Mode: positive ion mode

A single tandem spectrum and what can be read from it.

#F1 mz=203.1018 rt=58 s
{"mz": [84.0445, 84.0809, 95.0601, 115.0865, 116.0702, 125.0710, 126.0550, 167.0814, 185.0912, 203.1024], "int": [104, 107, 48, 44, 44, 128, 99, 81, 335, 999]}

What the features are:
F1 (203.1018): The ion is C8H15N2O4+.
Assigned peaks: 84.0445: C4H6NO+ | 84.0809: C5H10N+ | 95.0601: C5H7N2+ | 115.0865: C5H11N2O+ loss of C3H4O3 | 116.0702: C5H10NO2+ loss of C3H5NO2 | 125.0710: C6H9N2O+ loss of C2H6O3 | 126.0550: C6H8NO2+ loss of C2H7NO2 | 167.0814: C8H11N2O2+ loss of 2 H2O | 185.0912: C8H13N2O3+ loss of H2O | 203.1024: C8H15N2O4+ precursor
